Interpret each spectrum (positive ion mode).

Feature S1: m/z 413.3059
67.055 13 C5H7+
69.070 13 C5H9+
81.070 33 C6H9+
93.070 14 C7H9+
95.086 23 C7H11+
105.070 14 C8H9+
107.086 21 C8H11+
109.101 100 C8H13+
119.085 15 C9H11+
121.101 13 C9H13+
131.085 11 C10H11+
133.101 12 C10H13+
145.101 23 C11H13+
147.080 15 C10H11O+
157.101 28 C12H13+
159.117 21 C12H15+
171.117 11 C13H15+
182.118 12
183.117 13 C14H15+
195.117 13 C15H15+
197.132 14 C15H17+
209.133 18 C16H17+
211.148 13 C16H19+
223.148 13 C17H19+
251.179 33 C19H23+
267.174 28 C19H23O+
269.190 25 C19H25O+
315.196 13 C20H27O3+
367.158 64
368.160 16
377.284 56 C27H37O+
378.287 19
395.153 17
395.294 77 C27H39O2+
396.298 28
413.305 74 C27H41O3+ (precursor)
ID: Ion formula C27H41O3+; adduct and structure open. Another ion of the same compound would help confirm this. Observed at 2.9 min.

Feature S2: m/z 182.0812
72.937 2
113.964 18
131.974 7
136.076 71 C8H10NO+
137.079 6
141.959 5
159.969 5
164.071 100 C9H10NO2+
165.074 12
ID: Ion C9H12NO3+, likely [M+H]+ of C9H11NO3; structure open. Observed at 2.6 min.

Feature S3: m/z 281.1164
93.070 1
95.086 2
105.070 2
107.049 75 C7H7O+
107.086 2
108.052 6
121.065 2
125.096 12
133.065 28 C9H9O+
134.068 3
145.065 14 C10H9O+
159.081 4 C11H11O+
161.060 18 C10H9O2+
162.063 2
175.075 2
187.075 26 C12H11O2+
188.079 4
217.123 2
221.096 2
235.114 2
239.107 9 C16H15O2+
245.154 3
259.046 4
263.106 24 C18H15O2+
263.162 3
264.109 5
281.116 100 C18H17O3+ (precursor)
ID: Ion formula C18H17O3+; adduct and structure open. Observed at 2.8 min.

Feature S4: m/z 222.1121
57.070 5 C4H9+
58.066 26 C3H8N+
70.065 8 C4H8N+
84.081 7 C5H10N+
86.096 7 C5H12N+
90.977 6
91.054 9 C7H7+
107.085 5 C8H11+
117.070 5 C9H9+
119.049 22 C8H7O+
119.085 6 C9H11+
123.080 11 C8H11O+
130.065 35 C9H8N+
135.080 7 C9H11O+
148.076 20 C9H10NO+
149.023 31 C8H5O3+
149.096 5 C10H13O+
151.076 16 C9H11O2+
158.060 15 C10H8NO+
159.080 7 C11H11O+
163.039 18 C9H7O3+
163.075 18 C10H11O2+
163.123 27
169.086 7 C9H13O3+
176.071 100 C10H10NO2+
176.981 9
177.055 11 C10H9O3+
177.074 10
177.091 8 C11H13O2+
178.123 24 C11H16NO+
180.099 28
187.096 7
199.997 9
204.066 5
205.083 8
222.113 70 C12H16NO3+ (precursor)
ID: Ion formula C12H16NO3+; adduct and structure open. Observed at 1.9 min.

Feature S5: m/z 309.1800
55.055 12 C4H7+
71.086 3
83.086 36 C6H11+
84.089 2
126.091 100 C7H12NO+
127.095 8
138.091 3
139.050 3
151.075 4
164.071 3
165.074 3
166.086 31 C9H12NO2+
167.090 4
184.097 3
191.107 2
219.138 5 C14H19O2+
291.170 55 C16H23N2O3+
292.175 10
309.180 11 C16H25N2O4+ (precursor)
ID: Best formula C16H24N2O4 as [M+H]+; not identified further. Observed at 2.6 min.

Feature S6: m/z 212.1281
55.055 11 C4H7+
69.070 7 C5H9+
81.034 7 C5H5O+
81.070 7 C6H9+
83.086 21 C6H11+
91.054 5 C7H7+
93.070 7 C7H9+
95.049 9 C6H7O+
95.086 5 C7H11+
97.101 9 C7H13+
98.060 11 C5H8NO+
105.070 5 C8H9+
107.086 9 C8H11+
121.101 7 C9H13+
123.044 10 C7H7O2+
124.112 9 C8H14N+
125.096 5 C8H13O+
126.091 26 C7H12NO+
131.085 8 C10H11+
133.101 6 C10H13+
138.128 13 C9H16N+
141.055 19 C7H9O3+
147.117 5
149.096 11 C10H13O+
152.107 7 C9H14NO+
153.055 5 C8H9O3+
153.091 6 C9H13O2+
157.101 5
166.123 26 C10H16NO+
167.107 5 C10H15O2+
171.065 14
193.122 7
194.117 100 C11H16NO2+
195.101 5 C11H15O3+
195.121 15
212.128 15 C11H18NO3+ (precursor)
ID: Ion formula C11H18NO3+; adduct and structure open. Observed at 2.4 min.

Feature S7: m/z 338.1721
56.050 4 C3H6N+
66.001 4
70.066 7 C4H8N+
72.081 79 C4H10N+
74.060 5 C3H8NO+
84.081 20 C5H10N+
86.096 9 C5H12N+
116.070 5 C5H10NO2+
120.081 19 C8H10N+
129.102 100 C6H13N2O+
136.076 36 C8H10NO+
157.097 23 C7H13N2O2+
165.055 31 C9H9O3+
166.087 5 C9H12NO2+
182.081 58 C9H12NO3+
277.943 4
279.047 6
ID: Ion C16H24N3O5+, likely [M+H]+ of C16H23N3O5; structure open. Observed at 1.3 min.
Possible structures for C16H23N3O5 [M+H]+ (probability): Gly-Val-Tyr, CC(C)C(NC(=O)CN)C(=O)NC(Cc1ccc(O)cc1)C(=O)O: 19% | Val-Gly-Tyr, CC(C)C(N)C(=O)NCC(=O)NC(Cc1ccc(O)cc1)C(=O)O: 4% | not listed: 77%

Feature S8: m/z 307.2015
55.055 4
70.066 8 C4H8N+
72.081 5 C4H10N+
81.070 2
83.086 5 C6H11+
84.044 2
84.081 6 C5H10N+
86.097 14 C5H12N+
101.060 2
105.070 3
110.072 3
116.071 3
119.085 2
120.081 3
122.096 28 C8H12N+
123.100 3
126.091 8 C7H12NO+
129.103 4
137.059 2
145.101 6 C11H13+
147.116 3
149.096 2
164.107 10 C10H14NO+
182.118 100 C10H16NO2+
183.121 12
189.127 2
191.106 5 C12H15O2+
195.087 3
208.043 4
209.117 5 C12H17O3+
235.133 2
247.180 16 C15H23N2O+
248.184 2
273.078 3
290.140 3
307.201 11 C17H27N2O3+ (precursor)
ID: Best ion formula, uncertain: C17H27N2O3+. Observed at 1.9 min.

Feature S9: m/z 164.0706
55.055 6 C4H7+
57.070 12
73.065 8
89.060 14
91.054 2
101.096 3
105.034 2
107.070 4
117.091 2
136.076 100 C8H10NO+
137.079 10
139.982 6
140.071 3
164.071 35 C9H10NO2+ (precursor)
ID: Ion formula C9H10NO2+; adduct and structure open. Observed at 2.6 min.
Possible structures for C9H11NO3 [M+H-H2O]+ (probability): Tyrosine, NC(Cc1ccc(O)cc1)C(=O)O: 15% | not listed: 85%

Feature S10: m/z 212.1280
55.055 10 C4H7+
69.070 4 C5H9+
81.070 3
83.086 15 C6H11+
93.070 5 C7H9+
95.086 3
97.065 4
97.101 8 C7H13+
98.060 6 C5H8NO+
99.044 2
107.085 6 C8H11+
121.101 7 C9H13+
124.112 11 C8H14N+
126.091 24 C7H12NO+
127.095 2
131.085 2
133.101 2
135.117 2
138.128 15 C9H16N+
139.076 2
139.112 4 C9H15O+
149.096 12 C10H13O+
152.107 11 C9H14NO+
166.123 17 C10H16NO+
167.107 21 C10H15O2+
177.091 4 C11H13O2+
194.118 100 C11H16NO2+
195.102 3
195.121 14
200.075 4
212.128 16 C11H18NO3+ (precursor)
ID: Ion formula C11H18NO3+; adduct and structure open. Observed at 2.6 min.

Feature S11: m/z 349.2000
81.070 24 C6H9+
93.070 20 C7H9+
95.086 28 C7H11+
105.070 20 C8H9+
107.085 30 C8H11+
109.101 24 C8H13+
119.085 24 C9H11+
121.065 19 C8H9O+
121.101 25 C9H13+
131.085 17 C10H11+
133.101 24 C10H13+
135.117 21 C10H15+
145.101 31 C11H13+
147.080 18 C10H11O+
147.117 35 C11H15+
159.117 24 C12H15+
171.117 22 C13H15+
173.132 22 C13H17+
191.107 15 C12H15O2+
197.132 15 C15H17+
225.164 17 C17H21+
239.179 16 C18H23+
241.195 15 C18H25+
267.174 47 C19H23O+
267.210 35
285.184 74 C19H25O2+
285.220 30
286.188 16
295.205 21
303.195 32 C19H27O3+
313.178 27 C20H25O3+
313.215 28
331.190 100 C20H27O4+
331.227 31
332.193 24
349.200 93 C20H29O5+ (precursor)
ID: Ion formula C20H29O5+; adduct and structure open. Observed at 3.1 min.

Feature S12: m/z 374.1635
127.075 2
145.065 5 C10H9O+
149.060 2
162.068 2
186.104 2
199.112 4
213.058 4 C10H13O3S+
213.127 7 C15H17O+
223.112 3
232.094 10
241.122 36 C16H17O2+
242.126 8
253.053 3
259.133 49 C16H19O3+
260.137 11
277.143 8 C16H21O4+
293.120 6 C16H21O3S+
321.115 30 C17H21O4S+
322.118 6
339.126 100 C17H23O5S+
340.130 22
357.137 11 C17H25O6S+
358.140 2
374.163 13 C17H28NO6S+ (precursor)
ID: Ion C17H28NO6S+, likely [M+NH4]+ of C17H24O6S; structure open. Observed at 2.9 min.

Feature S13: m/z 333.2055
81.070 40 C6H9+
93.070 28 C7H9+
95.086 41 C7H11+
105.070 33 C8H9+
107.086 40 C8H11+
109.101 37 C8H13+
119.086 36 C9H11+
121.101 30 C9H13+
131.086 35 C10H11+
133.101 31 C10H13+
145.101 50 C11H13+
147.081 22 C10H11O+
147.117 47 C11H15+
149.096 25 C10H13O+
157.101 31 C12H13+
159.117 31 C12H15+
163.112 20 C11H15O+
171.117 35 C13H15+
173.132 27 C13H17+
183.117 39 C14H15+
197.133 29 C15H17+
199.148 23 C15H19+
209.133 31
211.148 42 C16H19+
241.196 20 C18H25+
251.180 57 C19H23+
269.190 100 C19H25O+
270.193 24
287.200 51 C19H27O2+
297.184 28 C20H25O2+
297.221 32
298.181 30
315.195 78 C20H27O3+
315.232 26
316.197 28
333.206 92 C20H29O4+ (precursor)
ID: Ion formula C20H29O4+; adduct and structure open. Observed at 2.7 min.

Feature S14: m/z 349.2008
81.070 32 C6H9+
93.070 22 C7H9+
95.085 37 C7H11+
105.070 19 C8H9+
107.085 38 C8H11+
109.101 25 C8H13+
119.085 22 C9H11+
121.065 30 C8H9O+
121.101 28 C9H13+
131.085 20 C10H11+
133.101 34 C10H13+
135.117 23 C10H15+
145.101 27 C11H13+
147.080 17 C10H11O+
147.117 34 C11H15+
157.101 22 C12H13+
159.117 27 C12H15+
161.096 31 C11H13O+
171.117 22 C13H15+
225.164 29 C17H21+
239.179 19 C18H23+
243.174 37 C17H23O+
249.164 18 C19H21+
257.190 16 C18H25O+
267.174 41 C19H23O+
277.218 18 C18H29O2+
285.184 53 C19H25O2+
295.205 17
303.195 67 C19H27O3+
304.198 16
313.179 27 C20H25O3+
313.216 31
331.190 98 C20H27O4+
331.227 19
332.193 27
349.201 100 C20H29O5+ (precursor)
ID: Ion formula C20H29O5+; adduct and structure open. Observed at 3.0 min.

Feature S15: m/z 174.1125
69.070 6 C5H9+
85.065 3
90.055 5 C3H8NO2+
95.086 7 C7H11+
97.065 5 C6H9O+
110.060 3
110.097 2
114.091 2
122.019 8
126.091 3
132.004 3
138.091 5 C8H12NO+
139.075 4 C8H11O2+
146.060 13
149.941 3
149.961 2
150.014 15
156.102 100 C8H14NO2+
156.138 23
157.106 10
157.142 3
174.113 6 C8H16NO3+ (precursor)
ID: Ion formula C8H16NO3+; adduct and structure open. Observed at 1.5 min.

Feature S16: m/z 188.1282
69.070 4
82.065 3
83.086 5 C6H11+
93.070 3
95.086 6 C7H11+
96.044 5 C5H6NO+
96.081 4 C6H10N+
97.065 3
110.060 10 C6H8NO+
110.096 43 C7H12N+
111.100 3
138.091 100 C8H12NO+
139.095 10
140.107 12 C8H14NO+
156.102 40 C8H14NO2+
157.106 4
170.118 60 C9H16NO2+
171.121 7
ID: Ion C9H18NO3+, likely [M+H]+ of C9H17NO3; structure open. Observed at 2.2 min.

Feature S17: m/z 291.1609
55.055 16 C4H7+
81.070 9 C6H9+
83.086 39 C6H11+
93.070 6 C7H9+
95.086 10 C7H11+
97.065 7 C6H9O+
105.070 6 C8H9+
107.086 10 C8H11+
109.101 6 C8H13+
119.086 7 C9H11+
121.065 6 C8H9O+
126.091 72
133.065 14 C9H9O+
143.086 6 C11H11+
145.101 8 C11H13+
147.081 7 C10H11O+
147.116 6 C11H15+
159.117 5 C12H15+
161.096 6 C11H13O+
163.076 7 C10H11O2+
166.086 20
171.080 9 C12H11O+
175.112 11 C12H15O+
185.132 12 C14H17+
187.112 6 C13H15O+
199.148 8 C15H19+
209.133 7 C16H17+
227.143 99 C16H19O+
228.146 18
245.153 47 C16H21O2+
246.157 9
269.034 13
273.148 22 C17H21O3+
273.185 6
274.150 6
291.159 100 C17H23O4+ (precursor)
ID: Ion C17H23O4+, likely [M+H]+ of C17H22O4; structure open. Observed at 2.8 min.

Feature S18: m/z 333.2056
81.070 20 C6H9+
93.070 17 C7H9+
95.085 29 C7H11+
105.070 22 C8H9+
107.085 30 C8H11+
109.101 26 C8H13+
119.085 31 C9H11+
121.101 26 C9H13+
131.085 14 C10H11+
133.101 21 C10H13+
135.080 14 C9H11O+
145.101 26 C11H13+
147.080 25 C10H11O+
147.117 25 C11H15+
149.096 35 C10H13O+
157.101 13 C12H13+
159.117 19 C12H15+
161.096 12 C11H13O+
163.112 18 C11H15O+
171.117 16 C13H15+
173.132 19 C13H17+
185.132 14 C14H17+
211.148 17 C16H19+
213.128 16 C15H17O+
231.138 15 C15H19O2+
241.195 28 C18H25+
251.180 30 C19H23+
269.190 75 C19H25O+
270.193 17
287.200 69 C19H27O2+
288.203 16
297.184 17 C20H25O2+
315.195 58 C20H27O3+
315.231 13
316.199 14
333.206 100 C20H29O4+ (precursor)
ID: Ion formula C20H29O4+; adduct and structure open. Observed at 3.2 min.

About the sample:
Organism or sample type: Rattus norvegicus
Instrument: Q Exactive
Material: feces
Dataset: ONR RatStudy
